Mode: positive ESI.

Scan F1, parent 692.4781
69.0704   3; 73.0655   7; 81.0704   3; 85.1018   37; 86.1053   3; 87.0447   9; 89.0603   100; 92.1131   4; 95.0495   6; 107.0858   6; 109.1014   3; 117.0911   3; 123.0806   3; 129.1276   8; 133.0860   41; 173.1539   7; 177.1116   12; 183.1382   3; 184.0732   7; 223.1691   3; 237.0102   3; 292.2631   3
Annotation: Ion C32H70NO14+, likely [M+NH4]+ of C32H66O14; structure open. Likely class: Organooxygen compounds. Confidence 0.91. Retention time: 13.7 min.
Peaks:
- 173.1539 = C10H21O2+
- 133.0860 = C6H13O3+
- 129.1276 = C8H17O+
- 107.0858 = C8H11+
- 95.0495 = C6H7O+
- 89.0603 = C4H9O2+
- 87.0447 = C4H7O2+
- 85.1018 = C6H13+
- 73.0655 = C4H9O+
Ranked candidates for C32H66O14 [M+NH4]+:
- CCCCCCOCCOCCOCCOCCOCCOCCOCCOCCOCCOCCOCCOCCOCCO (in silico): 0.16
- none of these: 0.84

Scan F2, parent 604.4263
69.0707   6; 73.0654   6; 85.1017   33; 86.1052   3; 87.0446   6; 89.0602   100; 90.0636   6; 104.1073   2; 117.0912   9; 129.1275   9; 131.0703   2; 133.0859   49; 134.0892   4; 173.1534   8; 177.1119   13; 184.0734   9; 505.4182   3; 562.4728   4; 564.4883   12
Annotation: Ion C28H62NO12+, likely [M+NH4]+ of C28H58O12; structure open. Likely class: Organooxygen compounds. Confidence 0.98. Retention time: 13.7 min.
Peaks:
- 177.1119 = C8H17O4+
- 173.1534 = C10H21O2+
- 133.0859 = C6H13O3+
- 129.1275 = C8H17O+
- 117.0912 = C6H13O2+
- 89.0602 = C4H9O2+
- 87.0446 = C4H7O2+
- 85.1017 = C6H13+
- 73.0654 = C4H9O+
- 69.0707 = C5H9+
Ranked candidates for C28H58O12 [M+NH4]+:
- CCCCCCOCCOCCOCCOCCOCCOCCOCCOCCOCCOCCOCCO: 0.49
- CCC(C)CCOCCOCCOCCOCCOCCOCCOCCOCCOCCOCCOCCO (in silico): 0.04
- none of these: 0.47

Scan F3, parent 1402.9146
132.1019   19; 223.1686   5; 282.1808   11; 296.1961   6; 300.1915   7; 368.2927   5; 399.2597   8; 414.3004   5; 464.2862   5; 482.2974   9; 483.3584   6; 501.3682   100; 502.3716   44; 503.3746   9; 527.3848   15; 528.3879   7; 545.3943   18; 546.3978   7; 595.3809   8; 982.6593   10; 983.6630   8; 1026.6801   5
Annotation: Not annotated. Retention time: 15.7 min.

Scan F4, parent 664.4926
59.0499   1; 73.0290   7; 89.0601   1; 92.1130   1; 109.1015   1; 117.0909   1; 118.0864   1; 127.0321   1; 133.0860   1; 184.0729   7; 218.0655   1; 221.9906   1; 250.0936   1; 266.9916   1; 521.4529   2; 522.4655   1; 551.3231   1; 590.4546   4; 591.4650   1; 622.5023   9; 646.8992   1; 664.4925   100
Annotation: phosphatidylcholine; PC 27:0; C35H70NO8P; [M+H]+. Retention time: 17.2 min.
Peaks:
- 664.4925 = C35H71NO8P+ precursor
- 590.4546 = C32H65NO6P+ (loss of C3H6O2)
- 522.4655 = C29H65NO4P+
- 184.0729 = C9H12O4+•
- 118.0864 = C5H12NO2+
- 117.0909 = C6H13O2+
- 109.1015 = C8H13+
- 73.0290 = C3H5O2+
- 59.0499 = C3H7O+

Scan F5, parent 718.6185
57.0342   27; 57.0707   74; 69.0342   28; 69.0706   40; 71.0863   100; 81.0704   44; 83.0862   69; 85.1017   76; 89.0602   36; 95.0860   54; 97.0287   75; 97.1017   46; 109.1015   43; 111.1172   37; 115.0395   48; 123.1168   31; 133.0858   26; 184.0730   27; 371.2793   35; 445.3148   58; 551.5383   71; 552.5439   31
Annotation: Ion C41H84NO8+, likely [M+NH4]+ of C41H80O8; structure open. Confidence 0.96. Retention time: 17.2 min.
Peaks:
- 371.2793 = C21H39O5+
- 184.0730 = C9H12O4+•
- 123.1168 = C9H15+
- 115.0395 = C5H7O3+
- 111.1172 = C8H15+
- 109.1015 = C8H13+
- 97.1017 = C7H13+
- 97.0287 = C5H5O2+
- 95.0860 = C7H11+
- 85.1017 = C6H13+
- 83.0862 = C6H11+
- 81.0704 = C6H9+
- 71.0863 = C5H11+
- 69.0706 = C5H9+
- 69.0342 = C4H5O+
- 57.0707 = C4H9+
- 57.0342 = C3H5O+

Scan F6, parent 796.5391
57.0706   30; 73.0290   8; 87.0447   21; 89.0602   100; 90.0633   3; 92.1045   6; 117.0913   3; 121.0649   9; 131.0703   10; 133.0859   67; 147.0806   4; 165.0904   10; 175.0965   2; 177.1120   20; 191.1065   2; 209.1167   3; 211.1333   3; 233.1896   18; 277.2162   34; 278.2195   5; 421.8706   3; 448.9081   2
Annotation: Ion C40H78NO14+, likely [M+NH4]+ of C40H74O14; structure open. Likely class: Benzene and substituted derivatives. Confidence 0.96. Retention time: 17.5 min.
Peaks:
- 277.2162 = C18H29O2+
- 177.1120 = C8H17O4+
- 147.0806 = C10H11O+
- 133.0859 = C6H13O3+
- 131.0703 = C6H11O3+
- 121.0649 = C8H9O+
- 89.0602 = C4H9O2+
- 87.0447 = C4H7O2+
- 73.0290 = C3H5O2+
- 57.0706 = C4H9+
Ranked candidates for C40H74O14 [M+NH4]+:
- Triton X-100.13, CC(C)(C)CC(C)(C)c1ccc(OCCOCCOCCOCCOCCOCCOCCOCCOCCOCCOCCOCCOCCO)cc1: 0.48
- CCCCCCCCc1ccc(OCCOCCOCCOCCOCCOCCOCCOCCOCCOCCOCCOCCOCCO)cc1: 0.15
- none of these: 0.37

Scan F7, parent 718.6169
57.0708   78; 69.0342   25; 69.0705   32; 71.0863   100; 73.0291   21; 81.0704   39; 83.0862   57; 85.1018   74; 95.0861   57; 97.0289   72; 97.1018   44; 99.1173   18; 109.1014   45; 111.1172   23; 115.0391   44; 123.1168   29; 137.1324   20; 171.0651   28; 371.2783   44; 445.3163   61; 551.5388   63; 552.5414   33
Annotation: Ion C41H84NO8+, likely [M+NH4]+ of C41H80O8; structure open. Confidence 0.97. Retention time: 17.6 min.
Peaks:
- 171.0651 = C8H11O4+
- 137.1324 = C10H17+
- 123.1168 = C9H15+
- 115.0391 = C5H7O3+
- 111.1172 = C8H15+
- 109.1014 = C8H13+
- 99.1173 = C7H15+
- 97.1018 = C7H13+
- 97.0289 = C5H5O2+
- 95.0861 = C7H11+
- 85.1018 = C6H13+
- 83.0862 = C6H11+
- 81.0704 = C6H9+
- 73.0291 = C3H5O2+
- 71.0863 = C5H11+
- 69.0705 = C5H9+
- 69.0342 = C4H5O+
- 57.0708 = C4H9+

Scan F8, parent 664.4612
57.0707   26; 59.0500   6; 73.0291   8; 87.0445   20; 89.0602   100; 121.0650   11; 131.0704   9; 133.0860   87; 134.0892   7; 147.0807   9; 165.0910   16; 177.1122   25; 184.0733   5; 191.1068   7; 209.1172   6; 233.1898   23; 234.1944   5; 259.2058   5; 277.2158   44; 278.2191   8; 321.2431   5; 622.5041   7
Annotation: Ion C34H66NO11+, likely [M+NH4]+ of C34H62O11; structure open. Confidence 0.98. Retention time: 17.7 min.
Peaks:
- 321.2431 = C20H33O3+
- 259.2058 = C18H27O+
- 209.1172 = C12H17O3+
- 191.1068 = C12H15O2+
- 177.1122 = C8H17O4+
- 165.0910 = C10H13O2+
- 147.0807 = C10H11O+
- 133.0860 = C6H13O3+
- 131.0704 = C6H11O3+
- 121.0650 = C8H9O+
- 89.0602 = C4H9O2+
- 87.0445 = C4H7O2+
- 73.0291 = C3H5O2+
- 59.0500 = C3H7O+
- 57.0707 = C4H9+
Ranked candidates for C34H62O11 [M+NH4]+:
- Oxtoxynol-10, CC(C)(C)CC(C)(C)c1ccc(OCCOCCOCCOCCOCCOCCOCCOCCOCCOCCO)cc1: 0.48
- CCCCCCCCc1ccc(OCCOCCOCCOCCOCCOCCOCCOCCOCCOCCO)cc1: 0.10
- none of these: 0.42

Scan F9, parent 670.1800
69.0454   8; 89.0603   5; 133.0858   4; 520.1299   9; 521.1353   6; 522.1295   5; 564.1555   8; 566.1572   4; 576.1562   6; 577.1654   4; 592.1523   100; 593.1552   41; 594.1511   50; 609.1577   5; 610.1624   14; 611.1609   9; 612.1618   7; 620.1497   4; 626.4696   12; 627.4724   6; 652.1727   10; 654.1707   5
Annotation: Formula C37H22F3N7O3 ([M+H]+), rings plus double bonds: 29. No structure assigned. Retention time: 18.0 min.
Peaks:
- 652.1727 = C37H21F3N7O2+ (loss of H2O)
- 612.1618 = C34H20F2N7O3+ (loss of C3H3F)
- 610.1624 = C35H19F3N7O+ (loss of C2H4O2)
- 592.1523 = C35H17F3N7+ (loss of C2H6O3)
- 576.1562 = C34H21F3N3O3+ (loss of C3H2N4)
- 69.0454 = C3H5N2+

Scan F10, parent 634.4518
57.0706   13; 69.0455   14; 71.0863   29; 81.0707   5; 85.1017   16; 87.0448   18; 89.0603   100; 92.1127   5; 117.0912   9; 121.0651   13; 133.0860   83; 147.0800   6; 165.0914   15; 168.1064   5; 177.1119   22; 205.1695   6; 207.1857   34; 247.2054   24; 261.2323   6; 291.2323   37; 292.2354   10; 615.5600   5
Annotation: Level 3: C33H60O10 | [M+NH4]+ | Nonoxynol-9 or isomer | CCCCCCCCCc1ccc(OCCOCCOCCOCCOCCOCCOCCOCCOCCO)cc1. Class: Benzenoids / Phenol ethers. Retention time: 18.9 min.
Peaks:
- 291.2323 = C19H31O2+
- 177.1119 = C8H17O4+
- 165.0914 = C10H13O2+
- 133.0860 = C6H13O3+
- 121.0651 = C8H9O+
- 89.0603 = C4H9O2+
- 87.0448 = C4H7O2+
- 85.1017 = C6H13+
- 71.0863 = C5H11+
- 57.0706 = C4H9+

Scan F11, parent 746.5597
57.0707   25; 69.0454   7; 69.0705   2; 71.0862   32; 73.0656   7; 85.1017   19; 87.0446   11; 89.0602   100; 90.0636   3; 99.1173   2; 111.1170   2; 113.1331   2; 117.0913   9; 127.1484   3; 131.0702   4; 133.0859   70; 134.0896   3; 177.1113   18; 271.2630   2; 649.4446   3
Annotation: Ion C37H80NO13+, likely [M+NH4]+ of C37H76O13; structure open. Likely class: Organooxygen compounds. Confidence 0.98. Retention time: 19.5 min.
Peaks:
- 133.0859 = C6H13O3+
- 117.0913 = C6H13O2+
- 89.0602 = C4H9O2+
- 87.0446 = C4H7O2+
- 85.1017 = C6H13+
- 73.0656 = C4H9O+
- 71.0862 = C5H11+
- 57.0707 = C4H9+
Ranked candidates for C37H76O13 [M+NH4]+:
- CCCCCCCCCCCCCOCCOCCOCCOCCOCCOCCOCCOCCOCCOCCOCCOCCO: 0.30
- CC(C)CCCCCCCCCCOCCOCCOCCOCCOCCOCCOCCOCCOCCOCCOCCOCCO: 0.06
- none of these: 0.64

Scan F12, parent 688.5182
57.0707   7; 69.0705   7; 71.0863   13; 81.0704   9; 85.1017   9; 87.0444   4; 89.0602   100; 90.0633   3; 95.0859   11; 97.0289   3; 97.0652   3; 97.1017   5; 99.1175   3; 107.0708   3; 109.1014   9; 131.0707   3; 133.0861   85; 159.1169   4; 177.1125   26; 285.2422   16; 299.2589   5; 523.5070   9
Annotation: Ion C34H74NO12+, likely [M+NH4]+ of C34H70O12; structure open. Likely class: Organooxygen compounds. Confidence 0.93. Retention time: 19.6 min.
Peaks:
- 299.2589 = C18H35O3+
- 177.1125 = C8H17O4+
- 159.1169 = C12H15+
- 133.0861 = C6H13O3+
- 109.1014 = C8H13+
- 97.1017 = C7H13+
- 95.0859 = C7H11+
- 89.0602 = C4H9O2+
- 87.0444 = C4H7O2+
- 85.1017 = C6H13+
- 81.0704 = C6H9+
- 71.0863 = C5H11+
- 69.0705 = C5H9+
- 57.0707 = C4H9+
Ranked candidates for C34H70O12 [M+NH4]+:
- CCCCCCCCCCCCOCCOCCOCCOCCOCCOCCOCCOCCOCCOCCOCCO: 0.50
- none of these: 0.50

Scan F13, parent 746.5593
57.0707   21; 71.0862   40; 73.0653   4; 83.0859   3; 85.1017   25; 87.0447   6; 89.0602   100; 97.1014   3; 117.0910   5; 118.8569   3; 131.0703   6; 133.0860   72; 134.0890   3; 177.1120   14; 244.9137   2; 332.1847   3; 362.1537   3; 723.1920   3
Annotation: Ion C37H80NO13+, likely [M+NH4]+ of C37H76O13; structure open. Likely class: Organooxygen compounds. Confidence 0.97. Retention time: 20.0 min.
Peaks:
- 177.1120 = C8H17O4+
- 133.0860 = C6H13O3+
- 131.0703 = C6H11O3+
- 117.0910 = C6H13O2+
- 89.0602 = C4H9O2+
- 87.0447 = C4H7O2+
- 85.1017 = C6H13+
- 73.0653 = C4H9O+
- 71.0862 = C5H11+
- 57.0707 = C4H9+
Ranked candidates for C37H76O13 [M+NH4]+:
- CCCCCCCCCCCCCOCCOCCOCCOCCOCCOCCOCCOCCOCCOCCOCCOCCO: 0.30
- CC(C)CCCCCCCCCCOCCOCCOCCOCCOCCOCCOCCOCCOCCOCCOCCOCCO: 0.06
- none of these: 0.64

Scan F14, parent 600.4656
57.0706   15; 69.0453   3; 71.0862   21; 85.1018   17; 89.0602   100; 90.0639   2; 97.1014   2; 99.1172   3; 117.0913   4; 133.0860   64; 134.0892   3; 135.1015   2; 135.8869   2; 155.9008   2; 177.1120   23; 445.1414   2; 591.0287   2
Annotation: Neutral formula C30H62O10 ([M+NH4]+); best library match Polidocanol, SMILES CCCCCCCCCCCCOCCOCCOCCOCCOCCOCCOCCOCCOCCO. The spectrum does not place double bonds or branches. (Organic oxygen compounds / Organooxygen compounds). Retention time: 20.1 min.
Peaks:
- 177.1120 = C8H17O4+
- 133.0860 = C6H13O3+
- 117.0913 = C6H13O2+
- 89.0602 = C4H9O2+
- 85.1018 = C6H13+
- 71.0862 = C5H11+
- 57.0706 = C4H9+

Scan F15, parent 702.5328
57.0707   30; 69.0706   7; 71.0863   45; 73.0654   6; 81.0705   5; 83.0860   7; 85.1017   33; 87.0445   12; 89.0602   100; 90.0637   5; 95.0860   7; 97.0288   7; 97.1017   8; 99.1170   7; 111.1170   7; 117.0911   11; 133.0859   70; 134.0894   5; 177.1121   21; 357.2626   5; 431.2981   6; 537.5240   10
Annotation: Ion C35H76NO12+, likely [M+NH4]+ of C35H72O12; structure open. Likely class: Organooxygen compounds. Confidence 0.95. Retention time: 20.3 min.
Peaks:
- 177.1121 = C8H17O4+
- 133.0859 = C6H13O3+
- 117.0911 = C6H13O2+
- 111.1170 = C8H15+
- 99.1170 = C7H15+
- 97.1017 = C7H13+
- 97.0288 = C5H5O2+
- 95.0860 = C7H11+
- 89.0602 = C4H9O2+
- 87.0445 = C4H7O2+
- 85.1017 = C6H13+
- 83.0860 = C6H11+
- 81.0705 = C6H9+
- 73.0654 = C4H9O+
- 71.0863 = C5H11+
- 69.0706 = C5H9+
- 57.0707 = C4H9+
Ranked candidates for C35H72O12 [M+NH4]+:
- CCCCCCCCCCCCCOCCOCCOCCOCCOCCOCCOCCOCCOCCOCCOCCO: 0.30
- CC(C)CCCCCCCCCCOCCOCCOCCOCCOCCOCCOCCOCCOCCOCCOCCO: 0.08
- none of these: 0.62

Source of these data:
Source: Theonella swinhoei
MS platform: Q Exactive
Preparation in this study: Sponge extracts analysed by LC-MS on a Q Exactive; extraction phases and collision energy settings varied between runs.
Material: sponge tissue
Project: Theonella swinhoei (white chemotype)
Repository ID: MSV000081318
